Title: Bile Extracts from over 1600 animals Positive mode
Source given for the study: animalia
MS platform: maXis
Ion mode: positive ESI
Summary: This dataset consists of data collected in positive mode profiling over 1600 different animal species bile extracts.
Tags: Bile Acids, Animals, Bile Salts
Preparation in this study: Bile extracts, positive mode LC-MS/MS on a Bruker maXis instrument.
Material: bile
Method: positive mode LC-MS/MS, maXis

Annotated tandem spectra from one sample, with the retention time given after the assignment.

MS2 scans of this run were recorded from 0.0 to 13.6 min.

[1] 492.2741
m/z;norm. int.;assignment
148.004;100;
149.006;5;
199.143;3;
215.182;3;
309.257;3;
327.262;3;
474.189;5;
474.261;38;C25H41NNaO4S+ loss of H2O
475.263;10;
476.252;3;
Annotation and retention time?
Level 3: related to the [M+Na]+ ion of a known compound, CC(CCC(=O)NCCS(=O)(=O)O)C1CCC2C3CCC4CCCCC4(C)C3CC(O)C12C, with -CH2 (-14.0157 Da). Formula C25H43NO5S, [M+Na]+. Treat the relationship as a lead only. Retention 4.8 min.

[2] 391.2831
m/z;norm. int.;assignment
133.098;28;
135.116;40;C10H15+
147.116;61;C11H15+
149.132;44;C11H17+
161.132;44;C12H17+
175.148;35;C13H19+
189.161;30;C14H21+
201.164;38;C15H21+
215.178;53;C16H23+
373.273;100;C24H37O3+ loss of H2O
Which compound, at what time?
C24H40O5, [M+H-H2O]+, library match (level 2). SMILES CC(CC(O)C(=O)O)C1CCC2C3C(O)CC4CC(O)CCC4(C)C3CCC12C Could also be CC(CC(O)C(=O)O)C1CCC2C3CCC4CC(O)CCC4(C)C3CC(O)C12C. Belongs to Lipids and lipid-like molecules / Steroids and steroid derivatives. Retention 4.9 min.

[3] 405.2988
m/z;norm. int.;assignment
147.117;63;C11H15+
199.149;64;
213.161;44;
227.144;40;
229.153;34;
241.162;51;
319.239;47;C24H31+ loss of CH10O4
337.251;100;C24H33O+ loss of CH8O3
355.262;38;C24H35O2+ loss of CH6O2
369.278;78;C25H37O2+ loss of 2 H2O
Identity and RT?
Composition C25H41O4+; not identified further. Class: Steroids and steroid derivatives. (p = 0.98). Retention 6.1 min.

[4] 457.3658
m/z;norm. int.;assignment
135.117;45;C10H15+
159.116;41;C12H15+
161.132;77;C12H17+
173.130;65;
185.132;42;C14H17+
187.144;63;
281.223;100;C21H29+
299.242;78;
393.347;53;C29H45+ loss of CH2O2 + H2O
411.360;75;C29H47O+ loss of CH2O2
What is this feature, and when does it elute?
Composition C30H49O3+; not identified further. (p = 1.00). Retention 6.9 min.

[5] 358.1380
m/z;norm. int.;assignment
106.029;43;C6H4NO+
121.029;100;C7H5O2+
122.032;14;
147.045;8;C9H7O2+
175.086;36;C10H11N2O+
176.085;7;
218.117;6;C13H16NO2+
238.112;5;
277.169;6;
358.141;6;C18H20N3O5+ precursor
Annotation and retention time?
Likely formula C18H19N3O5 ([M+H]+, ion C18H20N3O5+). Class: Carboxylic acids and derivatives. (p = 0.94). Retention 2.5 min.

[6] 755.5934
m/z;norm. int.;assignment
175.150;17;
283.242;23;C21H31+
325.251;47;
342.278;100;C23H36NO+
343.279;26;
360.290;39;C23H38NO2+
361.290;14;
378.298;91;C23H40NO3+
379.303;21;
464.285;33;
Annotation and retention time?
Composition C46H79N2O6+; not identified further. Class: Steroids and steroid derivatives. (p = 0.97). Retention 4.7 min.

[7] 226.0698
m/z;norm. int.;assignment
106.064;12;C7H8N+
108.082;12;
122.059;12;C7H8NO+
134.056;28;
136.075;23;C8H10NO+ loss of C2H2O4
138.055;20;C7H8NO2+ loss of C3H4O3
162.057;30;
164.070;100;C9H10NO2+ loss of CH2O3
165.071;14;
208.060;13;C10H10NO4+ loss of H2O
Which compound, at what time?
Tentative composition C10H12NO5+. (p = 0.79). Retention 2.6 min.

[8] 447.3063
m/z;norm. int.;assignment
135.117;7;C10H15+
147.116;24;C11H15+
159.117;13;C12H15+
161.131;17;C12H17+
173.134;16;
255.209;100;C19H27+
256.212;21;
273.220;62;C19H29O+
274.228;13;
397.307;13;
Annotation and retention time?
Likely formula C27H42O5 ([M+H]+, ion C27H43O5+). (p = 0.94). Retention 6.4 min.
Possible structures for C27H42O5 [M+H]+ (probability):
- CC1COC2(OC3CC4C5CCC6CC(O)CCC6(C)C5CCC4(C)C3C2C)C(O)C1=O, p=0.30
- CC1C2C(CC3C4CCC5CC(O)CCC5(C)C4CCC32C)OC12CCC(C(=O)O)CO2 (in silico), p=0.04
- not listed, p=0.66

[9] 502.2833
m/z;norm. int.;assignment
126.021;51;C2H8NO3S+
145.100;42;C11H13+
159.116;39;C12H15+
161.131;46;C12H17+
199.149;61;C15H19+
243.083;100;
281.229;76;C18H33S+
305.221;32;
323.236;54;
448.249;75;C25H38NO4S+ loss of 3 H2O
Which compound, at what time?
Composition C25H44NO7S+; not identified further. Class: Steroids and steroid derivatives. (p = 1.00). Retention 3.4 min.

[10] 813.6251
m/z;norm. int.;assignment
175.151;5;
184.073;19;
189.165;7;C14H21+
215.180;6;C16H23+
261.185;7;C17H25O2+
289.217;5;C19H29O2+
321.253;5;
339.267;6;C24H35O+
371.294;100;C25H39O2+
372.296;30;
What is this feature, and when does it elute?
Composition C50H85O8+; not identified further. Class: Steroids and steroid derivatives. (p = 1.00). Retention 6.4 min.
Possible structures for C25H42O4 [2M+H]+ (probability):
- COC(=O)CCC(C)C1CCC2C3C(O)CC4CC(O)CCC4(C)C3CCC12C, p=0.30
- Methyl Deoxycholate, COC(=O)CCC(C)C1CCC2C3CCC4CC(O)CCC4(C)C3CC(O)C12C, p=0.08
- COC(=O)CCC(C)C1CCC2C3CC(O)C4CC(O)CCC4(C)C3CCC12C, p=0.06
- COC(=O)CCC(C)C1CCC2C3CCC4CC(O)CCC4(C)C3C(O)CC12C, p=0.04
- not listed, p=0.52

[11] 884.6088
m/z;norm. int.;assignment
135.004;2;
158.972;2;
184.071;2;C5H15NO4P+
200.943;2;
538.514;2;
539.521;2;C38H67O+
544.254;2;
722.548;2;
824.518;1;
884.605;100;C52H87NO8P+ precursor
Which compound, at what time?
PC 44:9, C52H86NO8P, [M+H]+; phosphatidylcholine by its class-specific fragments. Sum composition; the individual chains are not resolved. Retention 8.4 min.

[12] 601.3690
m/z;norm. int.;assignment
147.118;6;
159.113;4;
181.009;5;C6H6NaO5+
199.020;71;C6H8NaO6+
200.025;6;
217.031;100;C6H10NaO7+
218.035;5;
367.332;19;
368.336;11;
385.341;6;C25H46NaO+
Identity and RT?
Likely formula C33H54O8 ([M+Na]+, ion C33H54NaO8+). Class: Steroids and steroid derivatives. (p = 0.90). Retention 6.6 min.

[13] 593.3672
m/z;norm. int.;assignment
145.101;4;C11H13+
147.117;7;C11H15+
159.117;5;C12H15+
161.133;5;C12H17+
173.133;4;C13H17+
255.209;100;C19H27+
256.213;20;
273.221;16;C19H29O+
274.225;4;
449.251;10;C25H37O7+
Identity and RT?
Level 3: related to the [M+H]+ ion of Timosaponin a1, CC1CCC2(OC1)OC1CC3C4CCC5CC(OC6OC(CO)C(O)C(O)C6O)CCC5(C)C4CCC3(C)C1C2C, with +O -H2 (+13.9793 Da). So [M+H]+ of C33H52O9. Treat the relationship as a lead only. Retention 6.4 min.

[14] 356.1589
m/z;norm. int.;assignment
106.029;100;C6H4NO+
123.056;19;C6H7N2O+
124.038;23;C6H6NO2+
174.103;49;
175.088;26;
188.106;36;C12H14NO+
202.097;81;C11H12N3O+
220.108;94;C11H14N3O2+
221.091;60;C11H13N2O3+
238.118;25;C11H16N3O3+
Annotation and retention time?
Likely formula C19H21N3O4 ([M+H]+, ion C19H22N3O4+). (p = 0.93). Retention 3.0 min.

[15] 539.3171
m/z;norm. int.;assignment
135.117;40;C10H15+
141.019;39;C6H5O4+
149.132;54;C11H17+
181.124;34;
203.179;36;C15H23+
285.256;49;C21H33+
309.255;72;C23H33+
327.266;58;C23H35O+
345.278;100;C23H37O2+
504.311;34;
Identity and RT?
Likely formula C29H46O9 ([M+H]+, ion C29H47O9+). (p = 0.74). Retention 5.2 min.

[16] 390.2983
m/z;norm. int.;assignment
107.087;31;
133.103;38;
135.116;36;C10H15+
147.116;45;C11H15+
149.132;39;C11H17+
161.130;41;C12H17+
175.145;31;
201.160;33;
215.175;31;
373.271;100;C24H37O3+ loss of NH3
Annotation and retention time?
Composition C24H40NO3+; not identified further. Class: Steroids and steroid derivatives. (p = 0.99). Retention 4.8 min.

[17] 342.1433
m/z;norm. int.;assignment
105.033;100;C7H5O+
106.031;22;
107.032;3;
124.039;16;C6H6NO2+
174.091;11;C11H12NO+
175.088;34;
180.062;14;
198.073;5;
202.098;6;C11H12N3O+
221.097;4;
What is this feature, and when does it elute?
Likely formula C18H19N3O4 ([M+H]+, ion C18H20N3O4+). Class: Carboxylic acids and derivatives. (p = 0.95). Retention 2.9 min.
Possible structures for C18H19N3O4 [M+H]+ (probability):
- O=C(NCCCC(NC(=O)c1cccnc1)C(=O)O)c1ccccc1 (in silico), p=0.14
- O=C(NCCCC(NC(=O)c1ccccc1)C(=O)O)c1cccnc1 (in silico), p=0.11
- not listed, p=0.75
